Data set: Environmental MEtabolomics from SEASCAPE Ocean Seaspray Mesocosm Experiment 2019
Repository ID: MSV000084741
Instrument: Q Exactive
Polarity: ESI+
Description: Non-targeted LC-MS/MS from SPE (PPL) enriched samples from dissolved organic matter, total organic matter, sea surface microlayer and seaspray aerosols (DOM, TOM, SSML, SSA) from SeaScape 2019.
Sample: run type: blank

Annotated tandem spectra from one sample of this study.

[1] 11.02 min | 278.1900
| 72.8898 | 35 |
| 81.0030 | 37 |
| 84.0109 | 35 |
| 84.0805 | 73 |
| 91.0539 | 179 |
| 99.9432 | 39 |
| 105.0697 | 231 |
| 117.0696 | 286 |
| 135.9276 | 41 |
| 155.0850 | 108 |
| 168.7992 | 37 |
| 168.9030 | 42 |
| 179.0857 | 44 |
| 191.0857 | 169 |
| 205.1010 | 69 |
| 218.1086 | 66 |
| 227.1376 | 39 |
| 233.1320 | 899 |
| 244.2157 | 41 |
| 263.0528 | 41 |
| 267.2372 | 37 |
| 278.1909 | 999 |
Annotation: Composition C20H24N+; not identified further. Estimated probability 1.00.
Peak formulas, by exact mass: 84.0805: C5H10N+; 91.0539: C7H7+; 105.0697: C8H9+; 117.0696: C9H9+; 155.0850: C12H11+; 179.0857: C14H11+ loss of C6H13N; 191.0857: C15H11+ loss of C5H13N; 205.1010: C16H13+ loss of C4H11N; 233.1320: C18H17+ loss of C2H7N; 278.1909: C20H24N+ precursor

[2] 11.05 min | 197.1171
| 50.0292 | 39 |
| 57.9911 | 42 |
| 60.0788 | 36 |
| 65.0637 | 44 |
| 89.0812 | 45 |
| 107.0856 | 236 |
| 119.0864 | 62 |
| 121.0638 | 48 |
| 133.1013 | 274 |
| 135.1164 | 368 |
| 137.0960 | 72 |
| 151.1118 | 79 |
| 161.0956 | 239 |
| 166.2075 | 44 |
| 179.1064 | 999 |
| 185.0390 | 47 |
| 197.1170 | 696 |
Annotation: Putatively Loliolide (C11H16O3, [M+H]+): C1=C2C(C)(C)CC(O)CC2(C)OC1=O.
Peak formulas, by exact mass: 107.0856: C8H11+ loss of C3H6O3; 121.0638: C8H9O+ loss of C3H8O2; 133.1013: C10H13+ loss of CH2O2 + H2O; 135.1164: C10H15+ loss of CH2O3; 137.0960: C9H13O+ loss of C2H4O2; 151.1118: C10H15O+ loss of CH2O2; 161.0956: C11H13O+ loss of 2 H2O; 179.1064: C11H15O2+ loss of H2O; 197.1170: C11H17O3+ precursor

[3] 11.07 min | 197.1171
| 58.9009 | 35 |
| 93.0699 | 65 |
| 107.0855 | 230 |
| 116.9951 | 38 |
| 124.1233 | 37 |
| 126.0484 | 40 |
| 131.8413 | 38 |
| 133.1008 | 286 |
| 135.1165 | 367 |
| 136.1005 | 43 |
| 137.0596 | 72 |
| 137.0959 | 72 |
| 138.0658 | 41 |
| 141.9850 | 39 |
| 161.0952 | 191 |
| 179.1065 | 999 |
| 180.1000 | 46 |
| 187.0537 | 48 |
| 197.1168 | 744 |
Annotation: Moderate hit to Loliolide, CC1(C)CC(O)CC2(C)OC(=O)C=C12; C11H16O3 as [M+H]+. The formula is firmer than the structure. Class: Organoheterocyclic compounds / Benzofurans.
Peak formulas, by exact mass: 93.0699: C7H9+; 107.0855: C8H11+ loss of C3H6O3; 133.1008: C10H13+ loss of CH2O2 + H2O; 135.1165: C10H15+ loss of CH2O3; 137.0596: C8H9O2+ loss of C3H8O; 137.0959: C9H13O+ loss of C2H4O2; 161.0952: C11H13O+ loss of 2 H2O; 179.1065: C11H15O2+ loss of H2O; 197.1168: C11H17O3+ precursor

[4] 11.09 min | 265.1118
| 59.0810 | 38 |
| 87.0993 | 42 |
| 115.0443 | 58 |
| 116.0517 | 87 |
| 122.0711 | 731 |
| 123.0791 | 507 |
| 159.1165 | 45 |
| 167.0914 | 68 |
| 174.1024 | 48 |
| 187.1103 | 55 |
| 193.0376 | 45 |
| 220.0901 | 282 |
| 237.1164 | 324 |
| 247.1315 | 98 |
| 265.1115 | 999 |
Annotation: Composition C12H17N4OS+; not identified further. Estimated probability 0.93.
Peak formulas, by exact mass: 116.0517: C5H10NS+; 122.0711: C6H8N3+; 123.0791: C6H9N3+•; 174.1024: C10H12N3+ loss of C2H5NOS; 220.0901: C11H14N3S+ loss of CH3NO; 237.1164: C11H17N4S+ loss of CO; 265.1115: C12H17N4OS+ precursor

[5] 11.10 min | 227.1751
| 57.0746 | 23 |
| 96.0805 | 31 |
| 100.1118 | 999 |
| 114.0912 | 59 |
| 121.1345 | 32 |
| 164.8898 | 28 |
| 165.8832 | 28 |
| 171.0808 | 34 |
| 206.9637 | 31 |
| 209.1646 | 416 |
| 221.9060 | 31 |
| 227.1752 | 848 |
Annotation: Composition C12H23N2O2+; not identified further. Estimated probability 1.00.
Peak formulas, by exact mass: 100.1118: C6H14N+; 114.0912: C6H12NO+; 209.1646: C12H21N2O+ loss of H2O; 227.1752: C12H23N2O2+ precursor

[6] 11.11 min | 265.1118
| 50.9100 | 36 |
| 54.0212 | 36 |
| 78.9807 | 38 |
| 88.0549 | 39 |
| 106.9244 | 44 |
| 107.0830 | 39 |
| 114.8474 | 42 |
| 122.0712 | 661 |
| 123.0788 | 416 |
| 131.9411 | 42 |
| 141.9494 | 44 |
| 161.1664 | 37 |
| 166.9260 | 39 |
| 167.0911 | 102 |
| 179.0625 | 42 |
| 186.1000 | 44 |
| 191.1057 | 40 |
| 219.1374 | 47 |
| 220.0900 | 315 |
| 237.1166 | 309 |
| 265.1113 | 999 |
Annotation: Composition C12H17N4OS+; not identified further. Estimated probability 0.93.
Peak formulas, by exact mass: 122.0712: C6H8N3+; 123.0788: C6H9N3+•; 179.0625: C9H11N2S+ loss of C3H6N2O; 220.0900: C11H14N3S+ loss of CH3NO; 237.1166: C11H17N4S+ loss of CO; 265.1113: C12H17N4OS+ precursor

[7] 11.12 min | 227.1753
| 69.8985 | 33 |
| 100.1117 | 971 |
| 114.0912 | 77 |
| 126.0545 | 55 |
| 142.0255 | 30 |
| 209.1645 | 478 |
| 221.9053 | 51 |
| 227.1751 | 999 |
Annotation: Tentative composition C12H23N2O2+. Estimated probability 0.89.
Peak formulas, by exact mass: 100.1117: C6H14N+; 114.0912: C6H12NO+; 126.0545: C6H8NO2+; 209.1645: C12H21N2O+ loss of H2O; 227.1751: C12H23N2O2+ precursor

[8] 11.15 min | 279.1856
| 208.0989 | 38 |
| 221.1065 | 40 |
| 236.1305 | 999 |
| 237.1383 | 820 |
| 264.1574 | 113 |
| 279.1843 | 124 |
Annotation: Ion C19H23N2+, likely [M+H]+ of C19H22N2; structure open. Estimated probability 0.91.
Ranked candidates for C19H22N2 [M+H]+: 0.10 CCN(c1ccc(-c2cc3ccccc3[nH]2)cc1)C(C)C (in silico); 0.90 none of these
Peak formulas, by exact mass: 221.1065: C15H13N2+ loss of C4H10; 236.1305: C16H16N2+•; 237.1383: C16H17N2+ loss of C3H6; 279.1843: C19H23N2+ precursor
